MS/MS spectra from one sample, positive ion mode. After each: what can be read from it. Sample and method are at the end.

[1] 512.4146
101.060 3 C5H9O2+
133.085 10 C6H13O3+
159.064 2
177.112 6 C8H17O4+
217.144 3 C11H21O4+
283.173 2 C12H27O7+
327.201 41 C14H31O8+
477.236 2
477.358 1
494.392 3
495.242 2
495.318 2
495.393 11
512.414 100 precursor
What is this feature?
Likely formula C26H54O8 ([M+NH4]+, ion C26H58NO8+). Class: Organooxygen compounds. Confidence 0.94. tR 165 s.
Ranked candidates for C26H54O8 [M+NH4]+: Dodecylheptaglycol, CCCCCCCCCCCCOCCOCCOCCOCCOCCOCCOCCO (0.13) | CCCCCCCCCCC(C)OCCOCCOCCOCCOCCOCCOCCO (in silico) (0.07) | CCCCCCCC(CCCC)OCCOCCOCCOCCOCCOCCOCCO (0.06) | none of these (0.74)

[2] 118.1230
58.068 19
72.083 9
74.061 4
86.097 100 C5H12N+ (loss of CH4O)
100.113 4 C6H14N+ (loss of H2O)
101.120 9
118.123 76 precursor
Identity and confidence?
Ion formula C6H16NO+; adduct and structure open. Confidence 1.00. tR 25 s.
Ranked candidates for C6H15NO [M+H]+: N,N-diethylethanamine oxide, CC[N+]([O-])(CC)CC (0.11) | none of these (0.89)

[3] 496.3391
184.072 25 C5H15NO4P+
283.173 3
314.341 100 C20H44NO+
478.327 4
496.340 69 precursor
Annotation?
Ion formula C24H51NO7P+; adduct and structure open. Class: Glycerophospholipids. Confidence 0.95. tR 91 s.

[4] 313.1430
91.054 31 C7H7+
149.022 100 C8H5O3+
205.086 21 C12H13O3+
215.127 9
273.167 65
313.146 28 precursor
Identity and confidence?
[M+H]+ of C19H20O4: Benzyl butyl phthalate, CCCCOC(=O)c1ccccc1C(=O)OCc1ccccc1, or an isomer much like it. Confidence 0.90. tR 151 s.
Ranked candidates for C19H20O4 [M+H]+: Benzyl butyl phthalate, CCCCOC(=O)c1ccccc1C(=O)OCc1ccccc1 (0.43) | none of these (0.57)

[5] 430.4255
149.023 19
386.398 100 C24H52NO2+ (loss of C2H4O)
391.289 4
430.424 20 precursor
Best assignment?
Ion formula C26H56NO3+; adduct and structure open. Confidence 0.96. tR 131 s.

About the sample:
Species: Mus musculus
Material: lipid standards
Run type: standard
Method: QTOF positive mode
Study: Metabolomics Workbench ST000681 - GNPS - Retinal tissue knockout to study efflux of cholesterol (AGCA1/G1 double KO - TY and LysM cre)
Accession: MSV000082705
